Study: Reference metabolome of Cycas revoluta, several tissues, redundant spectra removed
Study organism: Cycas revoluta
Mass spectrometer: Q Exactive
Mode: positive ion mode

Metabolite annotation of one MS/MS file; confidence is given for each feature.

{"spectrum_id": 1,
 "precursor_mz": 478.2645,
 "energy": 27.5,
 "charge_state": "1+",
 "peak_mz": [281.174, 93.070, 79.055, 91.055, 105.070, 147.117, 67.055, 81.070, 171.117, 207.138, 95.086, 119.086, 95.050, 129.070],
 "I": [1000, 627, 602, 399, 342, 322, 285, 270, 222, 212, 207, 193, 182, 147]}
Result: Ion C22H40NO10+, likely [M+NH4]+ of C22H36O10; structure open.
Fragment ions: m/z 67.055 C5H7+ | m/z 79.055 C6H7+ | m/z 81.070 C6H9+ | m/z 91.055 C7H7+ | m/z 93.070 C7H9+ | m/z 95.050 C6H7O+ | m/z 95.086 C7H11+ | m/z 105.070 C8H9+ | m/z 119.086 C9H11+ | m/z 129.070 C10H9+ | m/z 147.117 C11H15+ | m/z 171.117 C13H15+ | m/z 207.138 C13H19O2+ | m/z 281.174 C16H25O4+

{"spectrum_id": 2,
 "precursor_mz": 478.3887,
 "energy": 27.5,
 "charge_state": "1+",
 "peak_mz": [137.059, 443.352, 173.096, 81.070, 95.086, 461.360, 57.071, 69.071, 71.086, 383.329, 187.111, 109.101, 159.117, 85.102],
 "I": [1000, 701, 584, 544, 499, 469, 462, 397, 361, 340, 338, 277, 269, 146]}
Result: Composition C29H52NO4+; not identified further.
Fragment ions: m/z 57.071 C4H9+ | m/z 69.071 C5H9+ | m/z 71.086 C5H11+ | m/z 81.070 C6H9+ | m/z 85.102 C6H13+ | m/z 95.086 C7H11+ | m/z 109.101 C8H13+ | m/z 137.059 C8H9O2+ | m/z 159.117 C12H15+ | m/z 173.096 C12H13O+ | m/z 187.111 C13H15O+ | m/z 443.352 C29H47O3+ loss of H2O + NH3

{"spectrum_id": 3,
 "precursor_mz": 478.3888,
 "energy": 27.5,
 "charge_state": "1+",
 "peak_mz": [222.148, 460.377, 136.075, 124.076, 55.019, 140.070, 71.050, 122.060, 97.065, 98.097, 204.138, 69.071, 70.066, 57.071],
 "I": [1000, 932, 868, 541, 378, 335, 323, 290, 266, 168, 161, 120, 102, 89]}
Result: Composition C29H52NO4+; not identified further.
Fragment ions: m/z 55.019 C3H3O+ | m/z 57.071 C4H9+ | m/z 69.071 C5H9+ | m/z 70.066 C4H8N+ | m/z 71.050 C4H7O+ | m/z 97.065 C6H9O+ | m/z 98.097 C6H12N+ | m/z 122.060 C7H8NO+ | m/z 124.076 C7H10NO+ | m/z 136.075 C8H10NO+ | m/z 140.070 C7H10NO2+ | m/z 204.138 C13H18NO+ | m/z 222.148 C13H20NO2+ | m/z 460.377 C29H50NO3+ loss of H2O

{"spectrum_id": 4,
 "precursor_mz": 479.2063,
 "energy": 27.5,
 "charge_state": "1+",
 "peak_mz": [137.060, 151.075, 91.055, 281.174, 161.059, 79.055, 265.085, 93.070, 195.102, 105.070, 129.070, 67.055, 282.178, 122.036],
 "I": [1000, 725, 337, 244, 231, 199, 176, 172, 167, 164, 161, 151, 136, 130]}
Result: Composition C28H31O7+; not identified further.
Fragment ions: m/z 67.055 C5H7+ | m/z 79.055 C6H7+ | m/z 91.055 C7H7+ | m/z 93.070 C7H9+ | m/z 105.070 C8H9+ | m/z 122.036 C7H6O2+• | m/z 129.070 C10H9+ | m/z 137.060 C8H9O2+ | m/z 151.075 C9H11O2+ | m/z 161.059 C10H9O2+ | m/z 195.102 C11H15O3+ | m/z 265.085 C17H13O3+ | m/z 281.174 C16H25O4+

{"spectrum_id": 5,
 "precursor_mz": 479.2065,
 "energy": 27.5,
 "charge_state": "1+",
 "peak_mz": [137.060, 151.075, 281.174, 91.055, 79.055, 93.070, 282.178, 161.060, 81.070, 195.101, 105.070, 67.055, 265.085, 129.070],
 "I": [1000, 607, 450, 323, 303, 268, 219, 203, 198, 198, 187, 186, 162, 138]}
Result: Composition C28H31O7+; not identified further.
Fragment ions: m/z 67.055 C5H7+ | m/z 79.055 C6H7+ | m/z 81.070 C6H9+ | m/z 91.055 C7H7+ | m/z 93.070 C7H9+ | m/z 105.070 C8H9+ | m/z 129.070 C10H9+ | m/z 137.060 C8H9O2+ | m/z 151.075 C9H11O2+ | m/z 161.060 C10H9O2+ | m/z 195.101 C11H15O3+ | m/z 265.085 C17H13O3+ | m/z 281.174 C16H25O4+

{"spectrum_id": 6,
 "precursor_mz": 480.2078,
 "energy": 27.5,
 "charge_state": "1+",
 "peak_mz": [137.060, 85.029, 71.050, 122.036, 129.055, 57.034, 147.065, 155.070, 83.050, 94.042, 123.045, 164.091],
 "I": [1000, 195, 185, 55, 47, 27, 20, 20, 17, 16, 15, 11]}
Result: Ion C20H34NO12+, likely [M+NH4]+ of C20H30O12; structure open.
Fragment ions: m/z 71.050 C4H7O+ | m/z 85.029 C4H5O2+ | m/z 129.055 C6H9O3+ | m/z 137.060 C8H9O2+

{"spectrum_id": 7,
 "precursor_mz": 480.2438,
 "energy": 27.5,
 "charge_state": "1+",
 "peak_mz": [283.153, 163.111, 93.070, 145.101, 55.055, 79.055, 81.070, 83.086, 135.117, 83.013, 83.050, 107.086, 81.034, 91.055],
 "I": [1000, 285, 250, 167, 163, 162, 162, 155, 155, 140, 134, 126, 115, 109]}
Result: Ion C21H38NO11+, likely [M+NH4]+ of C21H34O11; structure open.
Fragment ions: m/z 55.055 C4H7+ | m/z 79.055 C6H7+ | m/z 81.034 C5H5O+ | m/z 81.070 C6H9+ | m/z 83.013 C4H3O2+ | m/z 83.050 C5H7O+ | m/z 83.086 C6H11+ | m/z 91.055 C7H7+ | m/z 93.070 C7H9+ | m/z 107.086 C8H11+ | m/z 135.117 C10H15+ | m/z 145.101 C11H13+ | m/z 163.111 C11H15O+ | m/z 283.153 C15H23O5+

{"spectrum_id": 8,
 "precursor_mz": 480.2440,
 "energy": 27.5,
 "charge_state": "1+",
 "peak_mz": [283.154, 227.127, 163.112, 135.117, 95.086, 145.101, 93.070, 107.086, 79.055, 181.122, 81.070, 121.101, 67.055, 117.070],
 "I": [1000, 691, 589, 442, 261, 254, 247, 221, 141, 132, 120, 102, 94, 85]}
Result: Ion C21H38NO11+, likely [M+NH4]+ of C21H34O11; structure open.
Fragment ions: m/z 67.055 C5H7+ | m/z 79.055 C6H7+ | m/z 81.070 C6H9+ | m/z 93.070 C7H9+ | m/z 95.086 C7H11+ | m/z 107.086 C8H11+ | m/z 117.070 C9H9+ | m/z 121.101 C9H13+ | m/z 135.117 C10H15+ | m/z 145.101 C11H13+ | m/z 163.112 C11H15O+ | m/z 181.122 C11H17O2+ | m/z 227.127 C12H19O4+ | m/z 283.154 C15H23O5+

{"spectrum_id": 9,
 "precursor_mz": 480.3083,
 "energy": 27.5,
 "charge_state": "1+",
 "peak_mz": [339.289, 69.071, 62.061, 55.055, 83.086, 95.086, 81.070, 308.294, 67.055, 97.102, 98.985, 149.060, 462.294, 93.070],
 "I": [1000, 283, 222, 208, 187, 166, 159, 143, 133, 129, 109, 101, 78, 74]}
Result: Lipid: LPE 18:1 (C23H46NO7P, [M+H]+).
Fragment ions: m/z 55.055 C4H7+ | m/z 62.061 C2H8NO+ | m/z 67.055 C5H7+ | m/z 69.071 C5H9+ | m/z 81.070 C6H9+ | m/z 83.086 C6H11+ | m/z 93.070 C7H9+ | m/z 95.086 C7H11+ | m/z 97.102 C7H13+ | m/z 98.985 H4O4P+ | m/z 149.060 C9H9O2+ | m/z 308.294 C20H38NO+ | m/z 339.289 C21H39O3+

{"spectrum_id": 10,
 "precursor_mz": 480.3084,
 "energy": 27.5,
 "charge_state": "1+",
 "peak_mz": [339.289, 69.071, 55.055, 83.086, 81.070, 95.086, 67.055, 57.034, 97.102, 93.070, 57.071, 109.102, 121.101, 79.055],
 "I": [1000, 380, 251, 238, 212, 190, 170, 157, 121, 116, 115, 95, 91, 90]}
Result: lysophosphatidylethanolamine; LPE 18:1; C23H46NO7P; [M+H]+. Double-bond position and branching are not determined.
Fragment ions: m/z 55.055 C4H7+ | m/z 57.034 C3H5O+ | m/z 57.071 C4H9+ | m/z 67.055 C5H7+ | m/z 69.071 C5H9+ | m/z 79.055 C6H7+ | m/z 81.070 C6H9+ | m/z 83.086 C6H11+ | m/z 93.070 C7H9+ | m/z 95.086 C7H11+ | m/z 97.102 C7H13+ | m/z 109.102 C8H13+ | m/z 121.101 C9H13+ | m/z 339.289 C21H39O3+

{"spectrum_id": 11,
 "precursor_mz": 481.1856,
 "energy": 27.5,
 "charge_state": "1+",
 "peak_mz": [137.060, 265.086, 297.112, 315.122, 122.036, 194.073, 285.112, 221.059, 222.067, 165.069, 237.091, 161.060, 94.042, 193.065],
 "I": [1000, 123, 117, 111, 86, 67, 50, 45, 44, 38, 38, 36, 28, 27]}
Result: Composition C27H29O8+; not identified further.
Fragment ions: m/z 137.060 C8H9O2+ | m/z 221.059 C15H9O2+ | m/z 265.086 C17H13O3+ | m/z 285.112 C17H17O4+ | m/z 297.112 C18H17O4+ | m/z 315.122 C18H19O5+

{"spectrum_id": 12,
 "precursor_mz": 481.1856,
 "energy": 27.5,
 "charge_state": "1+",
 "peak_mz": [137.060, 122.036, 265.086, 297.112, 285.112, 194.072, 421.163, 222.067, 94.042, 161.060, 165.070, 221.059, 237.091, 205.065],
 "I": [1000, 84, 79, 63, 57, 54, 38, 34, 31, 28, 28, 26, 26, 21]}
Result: Composition C27H29O8+; not identified further.
Fragment ions: m/z 137.060 C8H9O2+ | m/z 265.086 C17H13O3+ | m/z 285.112 C17H17O4+ | m/z 297.112 C18H17O4+

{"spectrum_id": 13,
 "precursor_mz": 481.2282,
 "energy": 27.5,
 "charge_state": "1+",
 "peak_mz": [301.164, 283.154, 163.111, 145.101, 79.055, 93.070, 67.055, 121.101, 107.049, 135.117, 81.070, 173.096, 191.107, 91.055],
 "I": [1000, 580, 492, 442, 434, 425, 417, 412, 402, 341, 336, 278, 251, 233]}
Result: Ion C21H37O12+, likely [M+H]+ of C21H36O12; structure open.
Fragment ions: m/z 67.055 C5H7+ | m/z 79.055 C6H7+ | m/z 81.070 C6H9+ | m/z 91.055 C7H7+ | m/z 93.070 C7H9+ | m/z 107.049 C7H7O+ | m/z 121.101 C9H13+ | m/z 135.117 C10H15+ | m/z 145.101 C11H13+ | m/z 163.111 C11H15O+ | m/z 173.096 C12H13O+ | m/z 191.107 C12H15O2+ | m/z 283.154 C15H23O5+ | m/z 301.164 C15H25O6+

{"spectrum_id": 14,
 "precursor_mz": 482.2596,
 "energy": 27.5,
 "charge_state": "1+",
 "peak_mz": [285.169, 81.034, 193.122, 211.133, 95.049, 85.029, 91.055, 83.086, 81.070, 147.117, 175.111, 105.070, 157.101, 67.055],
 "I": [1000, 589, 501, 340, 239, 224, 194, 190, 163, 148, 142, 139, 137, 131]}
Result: Ion C21H40NO11+, likely [M+NH4]+ of C21H36O11; structure open.
Fragment ions: m/z 67.055 C5H7+ | m/z 81.034 C5H5O+ | m/z 81.070 C6H9+ | m/z 83.086 C6H11+ | m/z 85.029 C4H5O2+ | m/z 91.055 C7H7+ | m/z 95.049 C6H7O+ | m/z 105.070 C8H9+ | m/z 147.117 C11H15+ | m/z 157.101 C12H13+ | m/z 175.111 C12H15O+ | m/z 193.122 C12H17O2+ | m/z 211.133 C12H19O3+ | m/z 285.169 C15H25O5+

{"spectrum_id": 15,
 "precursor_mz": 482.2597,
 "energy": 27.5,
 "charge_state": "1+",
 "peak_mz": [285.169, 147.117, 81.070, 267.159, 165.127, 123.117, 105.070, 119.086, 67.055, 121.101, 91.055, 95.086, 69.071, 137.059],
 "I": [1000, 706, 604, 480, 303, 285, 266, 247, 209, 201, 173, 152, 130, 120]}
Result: Ion C21H40NO11+, likely [M+NH4]+ of C21H36O11; structure open.
Fragment ions: m/z 67.055 C5H7+ | m/z 69.071 C5H9+ | m/z 81.070 C6H9+ | m/z 91.055 C7H7+ | m/z 95.086 C7H11+ | m/z 105.070 C8H9+ | m/z 119.086 C9H11+ | m/z 121.101 C9H13+ | m/z 123.117 C9H15+ | m/z 137.059 C8H9O2+ | m/z 147.117 C11H15+ | m/z 165.127 C11H17O+ | m/z 285.169 C15H25O5+

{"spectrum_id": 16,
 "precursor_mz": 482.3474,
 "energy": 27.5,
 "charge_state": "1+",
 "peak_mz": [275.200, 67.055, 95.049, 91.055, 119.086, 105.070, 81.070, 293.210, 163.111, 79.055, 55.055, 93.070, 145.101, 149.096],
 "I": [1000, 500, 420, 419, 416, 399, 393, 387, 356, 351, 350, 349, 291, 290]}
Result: Composition C27H48NO6+; not identified further.
Fragment ions: m/z 55.055 C4H7+ | m/z 67.055 C5H7+ | m/z 79.055 C6H7+ | m/z 81.070 C6H9+ | m/z 91.055 C7H7+ | m/z 93.070 C7H9+ | m/z 95.049 C6H7O+ | m/z 105.070 C8H9+ | m/z 119.086 C9H11+ | m/z 145.101 C11H13+ | m/z 149.096 C10H13O+ | m/z 163.111 C11H15O+ | m/z 275.200 C18H27O2+ | m/z 293.210 C18H29O3+

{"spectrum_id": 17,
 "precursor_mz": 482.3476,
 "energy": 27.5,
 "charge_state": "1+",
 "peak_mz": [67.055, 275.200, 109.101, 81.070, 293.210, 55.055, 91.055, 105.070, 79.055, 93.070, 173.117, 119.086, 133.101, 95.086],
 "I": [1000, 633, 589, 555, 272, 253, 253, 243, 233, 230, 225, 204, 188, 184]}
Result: Composition C27H48NO6+; not identified further.
Fragment ions: m/z 55.055 C4H7+ | m/z 67.055 C5H7+ | m/z 79.055 C6H7+ | m/z 81.070 C6H9+ | m/z 91.055 C7H7+ | m/z 93.070 C7H9+ | m/z 95.086 C7H11+ | m/z 105.070 C8H9+ | m/z 109.101 C8H13+ | m/z 119.086 C9H11+ | m/z 133.101 C10H13+ | m/z 173.117 C9H17O3+ | m/z 275.200 C18H27O2+

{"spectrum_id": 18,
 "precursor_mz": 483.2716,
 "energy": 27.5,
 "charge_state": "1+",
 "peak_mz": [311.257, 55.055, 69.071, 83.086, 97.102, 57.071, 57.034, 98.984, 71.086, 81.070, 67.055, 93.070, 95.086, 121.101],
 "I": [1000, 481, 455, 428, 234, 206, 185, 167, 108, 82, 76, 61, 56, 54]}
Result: Ion C22H44O9P+, likely [M+H]+ of C22H43O9P; structure open. Class: Glycerophospholipids.
Fragment ions: m/z 55.055 C4H7+ | m/z 57.034 C3H5O+ | m/z 57.071 C4H9+ | m/z 67.055 C5H7+ | m/z 69.071 C5H9+ | m/z 71.086 C5H11+ | m/z 81.070 C6H9+ | m/z 83.086 C6H11+ | m/z 93.070 C7H9+ | m/z 95.086 C7H11+ | m/z 97.102 C7H13+ | m/z 98.984 H4O4P+ | m/z 121.101 C9H13+ | m/z 311.257 C19H35O3+

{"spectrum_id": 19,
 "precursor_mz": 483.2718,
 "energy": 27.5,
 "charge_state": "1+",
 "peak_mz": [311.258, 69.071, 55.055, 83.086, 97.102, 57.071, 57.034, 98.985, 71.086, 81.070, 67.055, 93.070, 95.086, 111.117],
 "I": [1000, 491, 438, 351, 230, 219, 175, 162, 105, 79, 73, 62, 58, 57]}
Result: Ion C22H44O9P+, likely [M+H]+ of C22H43O9P; structure open. Class: Glycerophospholipids.
Fragment ions: m/z 55.055 C4H7+ | m/z 57.034 C3H5O+ | m/z 57.071 C4H9+ | m/z 67.055 C5H7+ | m/z 69.071 C5H9+ | m/z 71.086 C5H11+ | m/z 81.070 C6H9+ | m/z 83.086 C6H11+ | m/z 93.070 C7H9+ | m/z 95.086 C7H11+ | m/z 97.102 C7H13+ | m/z 98.985 H4O4P+ | m/z 111.117 C8H15+ | m/z 311.258 C19H35O3+

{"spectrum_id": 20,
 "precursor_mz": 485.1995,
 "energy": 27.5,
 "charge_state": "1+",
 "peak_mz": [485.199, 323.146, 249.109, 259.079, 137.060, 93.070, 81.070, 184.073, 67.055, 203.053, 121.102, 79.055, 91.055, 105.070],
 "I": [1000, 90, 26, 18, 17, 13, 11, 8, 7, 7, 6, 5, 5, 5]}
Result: Ion C21H34NaO11+, likely [M+Na]+ of C21H34O11; structure open.
Fragment ions: m/z 67.055 C5H7+ | m/z 79.055 C6H7+ | m/z 81.070 C6H9+ | m/z 91.055 C7H7+ | m/z 93.070 C7H9+ | m/z 105.070 C8H9+ | m/z 121.102 C9H13+ | m/z 137.060 C8H9O2+ | m/z 203.053 C6H12NaO6+ | m/z 249.109 C12H18NaO4+ | m/z 259.079 C9H16NaO7+ | m/z 323.146 C15H24NaO6+ | m/z 485.199 precursor

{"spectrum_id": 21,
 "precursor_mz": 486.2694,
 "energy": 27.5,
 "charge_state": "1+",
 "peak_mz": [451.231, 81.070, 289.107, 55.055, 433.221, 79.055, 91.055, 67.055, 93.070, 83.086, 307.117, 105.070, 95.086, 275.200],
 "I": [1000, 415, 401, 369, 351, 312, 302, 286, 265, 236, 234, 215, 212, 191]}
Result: Ion C24H40NO9+, likely [M+NH4]+ of C24H36O9; structure open.
Fragment ions: m/z 55.055 C4H7+ | m/z 67.055 C5H7+ | m/z 79.055 C6H7+ | m/z 81.070 C6H9+ | m/z 83.086 C6H11+ | m/z 91.055 C7H7+ | m/z 93.070 C7H9+ | m/z 95.086 C7H11+ | m/z 105.070 C8H9+ | m/z 275.200 C18H27O2+ | m/z 433.221 C24H33O7+ loss of 2 H2O + NH3 | m/z 451.231 C24H35O8+ loss of H2O + NH3

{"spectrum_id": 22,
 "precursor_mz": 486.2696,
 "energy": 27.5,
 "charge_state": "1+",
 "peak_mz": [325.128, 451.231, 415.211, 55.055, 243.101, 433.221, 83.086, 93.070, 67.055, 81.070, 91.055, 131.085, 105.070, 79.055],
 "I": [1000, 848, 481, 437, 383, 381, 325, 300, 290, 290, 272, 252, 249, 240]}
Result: Ion C24H40NO9+, likely [M+NH4]+ of C24H36O9; structure open.
Fragment ions: m/z 55.055 C4H7+ | m/z 67.055 C5H7+ | m/z 79.055 C6H7+ | m/z 81.070 C6H9+ | m/z 83.086 C6H11+ | m/z 91.055 C7H7+ | m/z 93.070 C7H9+ | m/z 105.070 C8H9+ | m/z 131.085 C10H11+ | m/z 243.101 C15H15O3+ | m/z 325.128 C16H21O7+ | m/z 415.211 C24H31O6+ loss of H9NO3 | m/z 433.221 C24H33O7+ loss of 2 H2O + NH3 | m/z 451.231 C24H35O8+ loss of H2O + NH3

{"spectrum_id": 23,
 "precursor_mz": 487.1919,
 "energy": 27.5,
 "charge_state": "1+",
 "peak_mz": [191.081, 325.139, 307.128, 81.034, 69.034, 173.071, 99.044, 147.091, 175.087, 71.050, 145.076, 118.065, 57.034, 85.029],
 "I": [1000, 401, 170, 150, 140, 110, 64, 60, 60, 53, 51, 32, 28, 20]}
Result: Composition C21H31N2O11+; not identified further.
Fragment ions: m/z 69.034 C4H5O+ | m/z 71.050 C4H7O+ | m/z 81.034 C5H5O+ | m/z 99.044 C5H7O2+ | m/z 145.076 C9H9N2+ | m/z 147.091 C9H11N2+ | m/z 173.071 C10H9N2O+ | m/z 175.087 C10H11N2O+ | m/z 191.081 C10H11N2O2+ | m/z 307.128 C15H19N2O5+ | m/z 325.139 C15H21N2O6+

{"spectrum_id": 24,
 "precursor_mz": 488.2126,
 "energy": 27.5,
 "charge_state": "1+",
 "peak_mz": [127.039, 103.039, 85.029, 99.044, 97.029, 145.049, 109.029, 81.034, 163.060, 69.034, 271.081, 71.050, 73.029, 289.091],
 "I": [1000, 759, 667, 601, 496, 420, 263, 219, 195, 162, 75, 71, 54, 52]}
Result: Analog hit: 2-(hydroxymethyl)-6-[[3,4,5-trihydroxy-6-(4-prop-2-enylphenoxy)oxan-2-yl]methoxy]oxane-3,4,5-triol | C=CCc1ccc(OC2OC(COC3OC(CO)C(O)C(O)C3O)C(O)C(O)C2O)cc1 | [M+NH4]+ | delta +12.0000 | +C. 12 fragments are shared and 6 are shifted. Likely C22H30O11, observed as [M+NH4]+. The formula is firmer than the structure.
Fragment ions: m/z 69.034 C4H5O+ | m/z 71.050 C4H7O+ | m/z 73.029 C3H5O2+ | m/z 81.034 C5H5O+ | m/z 85.029 C4H5O2+ | m/z 97.029 C5H5O2+ | m/z 99.044 C5H7O2+ | m/z 103.039 C4H7O3+ | m/z 109.029 C6H5O2+ | m/z 127.039 C6H7O3+ | m/z 145.049 C6H9O4+ | m/z 163.060 C6H11O5+ | m/z 271.081 C12H15O7+

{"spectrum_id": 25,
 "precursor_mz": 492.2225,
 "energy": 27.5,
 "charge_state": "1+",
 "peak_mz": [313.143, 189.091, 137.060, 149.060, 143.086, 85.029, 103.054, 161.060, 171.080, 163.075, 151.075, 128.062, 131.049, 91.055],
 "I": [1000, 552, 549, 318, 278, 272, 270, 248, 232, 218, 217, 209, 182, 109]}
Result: Ion C25H34NO9+, likely [M+NH4]+ of C25H30O9; structure open.
Fragment ions: m/z 85.029 C4H5O2+ | m/z 91.055 C7H7+ | m/z 103.054 C8H7+ | m/z 128.062 C10H8+• | m/z 131.049 C9H7O+ | m/z 137.060 C8H9O2+ | m/z 143.086 C11H11+ | m/z 149.060 C9H9O2+ | m/z 151.075 C9H11O2+ | m/z 161.060 C10H9O2+ | m/z 163.075 C10H11O2+ | m/z 171.080 C12H11O+ | m/z 189.091 C12H13O2+ | m/z 313.143 C19H21O4+

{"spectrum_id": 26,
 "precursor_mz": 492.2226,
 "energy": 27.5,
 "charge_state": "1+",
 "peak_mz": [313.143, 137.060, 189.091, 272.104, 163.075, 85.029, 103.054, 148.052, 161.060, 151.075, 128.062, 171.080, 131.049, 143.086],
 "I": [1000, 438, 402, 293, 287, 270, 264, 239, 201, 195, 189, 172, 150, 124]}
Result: Ion C25H34NO9+, likely [M+NH4]+ of C25H30O9; structure open.
Fragment ions: m/z 85.029 C4H5O2+ | m/z 103.054 C8H7+ | m/z 128.062 C10H8+• | m/z 131.049 C9H7O+ | m/z 137.060 C8H9O2+ | m/z 143.086 C11H11+ | m/z 148.052 C9H8O2+• | m/z 151.075 C9H11O2+ | m/z 161.060 C10H9O2+ | m/z 163.075 C10H11O2+ | m/z 171.080 C12H11O+ | m/z 189.091 C12H13O2+ | m/z 272.104 C16H16O4+• | m/z 313.143 C19H21O4+

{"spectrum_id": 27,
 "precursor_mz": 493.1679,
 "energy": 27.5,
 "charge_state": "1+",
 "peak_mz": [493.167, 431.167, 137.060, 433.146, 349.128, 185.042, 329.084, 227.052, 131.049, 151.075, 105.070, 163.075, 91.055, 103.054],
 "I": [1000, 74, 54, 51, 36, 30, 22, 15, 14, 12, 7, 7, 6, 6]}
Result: Ion C22H30NaO11+, likely [M+Na]+ of C22H30O11; structure open.
Possible structures for C22H30O11 [M+Na]+ (probability): C=CCc1ccc(OC2OC(COC(=O)CC(C)(O)CC(=O)O)C(O)C(O)C2O)c(OC)c1 (in silico): 0.15 | something else: 0.85
Fragment ions: m/z 91.055 C7H7+ | m/z 103.054 C8H7+ | m/z 105.070 C8H9+ | m/z 131.049 C9H7O+ | m/z 137.060 C8H9O2+ | m/z 151.075 C9H11O2+ | m/z 163.075 C10H11O2+ | m/z 185.042 C6H10NaO5+ | m/z 329.084 C12H18NaO9+ | m/z 349.128 C18H21O7+ | m/z 431.167 C21H28NaO8+ loss of CH2O3 | m/z 433.146 C20H26NaO9+ loss of C2H4O2 | m/z 493.167 precursor

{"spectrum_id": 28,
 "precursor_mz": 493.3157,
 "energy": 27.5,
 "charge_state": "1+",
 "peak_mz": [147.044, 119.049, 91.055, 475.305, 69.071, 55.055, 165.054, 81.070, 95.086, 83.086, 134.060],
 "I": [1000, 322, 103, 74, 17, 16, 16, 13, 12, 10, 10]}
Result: Composition C28H45O7+; not identified further. Class: Cinnamic acids and derivatives.
Fragment ions: m/z 91.055 C7H7+ | m/z 119.049 C8H7O+ | m/z 147.044 C9H7O2+ | m/z 475.305 C28H43O6+ loss of H2O

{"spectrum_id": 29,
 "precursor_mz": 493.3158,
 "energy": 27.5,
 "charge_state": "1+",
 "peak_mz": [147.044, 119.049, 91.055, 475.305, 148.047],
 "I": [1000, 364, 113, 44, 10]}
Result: Composition C28H45O7+; not identified further.
Fragment ions: m/z 91.055 C7H7+ | m/z 119.049 C8H7O+ | m/z 147.044 C9H7O2+ | m/z 475.305 C28H43O6+ loss of H2O

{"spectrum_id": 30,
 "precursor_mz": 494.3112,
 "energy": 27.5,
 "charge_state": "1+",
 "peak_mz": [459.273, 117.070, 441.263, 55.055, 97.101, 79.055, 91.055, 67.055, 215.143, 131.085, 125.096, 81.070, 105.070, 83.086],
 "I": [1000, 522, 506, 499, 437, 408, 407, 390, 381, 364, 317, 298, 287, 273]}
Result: Ion C27H44NO7+, likely [M+NH4]+ of C27H40O7; structure open.
Fragment ions: m/z 55.055 C4H7+ | m/z 67.055 C5H7+ | m/z 79.055 C6H7+ | m/z 81.070 C6H9+ | m/z 83.086 C6H11+ | m/z 91.055 C7H7+ | m/z 97.101 C7H13+ | m/z 105.070 C8H9+ | m/z 117.070 C9H9+ | m/z 125.096 C8H13O+ | m/z 131.085 C10H11+ | m/z 215.143 C15H19O+ | m/z 441.263 C27H37O5+ loss of 2 H2O + NH3 | m/z 459.273 C27H39O6+ loss of H2O + NH3

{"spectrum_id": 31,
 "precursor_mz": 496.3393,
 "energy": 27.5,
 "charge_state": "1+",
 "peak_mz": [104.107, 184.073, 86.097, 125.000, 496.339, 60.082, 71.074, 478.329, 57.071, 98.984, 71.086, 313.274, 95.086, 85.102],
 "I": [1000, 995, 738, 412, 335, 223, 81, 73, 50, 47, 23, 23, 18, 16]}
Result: [M+H]+ of LPC 16:0, C24H50NO7P (rule-based lipid annotation).
Fragment ions: m/z 57.071 C4H9+ | m/z 60.082 C3H10N+ | m/z 86.097 C5H12N+ | m/z 98.984 H4O4P+ | m/z 104.107 C5H14NO+ | m/z 125.000 C2H6O4P+ | m/z 184.073 C5H15NO4P+ | m/z 478.329 C24H49NO6P+ loss of H2O | m/z 496.339 precursor

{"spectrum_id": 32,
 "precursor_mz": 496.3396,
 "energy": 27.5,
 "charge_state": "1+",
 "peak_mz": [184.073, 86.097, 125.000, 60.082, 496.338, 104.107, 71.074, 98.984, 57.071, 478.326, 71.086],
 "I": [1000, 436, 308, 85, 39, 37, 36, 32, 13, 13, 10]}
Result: Fragments are those of a lysophosphatidylcholine. Mass fits LPC 16:0, C24H50NO7P, as [M+H]+.
Fragment ions: m/z 60.082 C3H10N+ | m/z 86.097 C5H12N+ | m/z 125.000 C2H6O4P+ | m/z 184.073 C5H15NO4P+ | m/z 496.338 precursor

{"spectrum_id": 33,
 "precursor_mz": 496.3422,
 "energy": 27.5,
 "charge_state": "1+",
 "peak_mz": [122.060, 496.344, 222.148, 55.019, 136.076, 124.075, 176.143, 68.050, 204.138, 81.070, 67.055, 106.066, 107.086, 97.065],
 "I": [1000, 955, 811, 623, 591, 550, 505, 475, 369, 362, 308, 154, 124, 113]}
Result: Composition C31H46NO4+; not identified further.
Fragment ions: m/z 55.019 C3H3O+ | m/z 67.055 C5H7+ | m/z 68.050 C4H6N+ | m/z 81.070 C6H9+ | m/z 97.065 C6H9O+ | m/z 106.066 C7H8N+ | m/z 107.086 C8H11+ | m/z 122.060 C7H8NO+ | m/z 124.075 C7H10NO+ | m/z 136.076 C8H10NO+ | m/z 176.143 C12H18N+ | m/z 204.138 C13H18NO+ | m/z 222.148 C13H20NO2+ | m/z 496.344 precursor
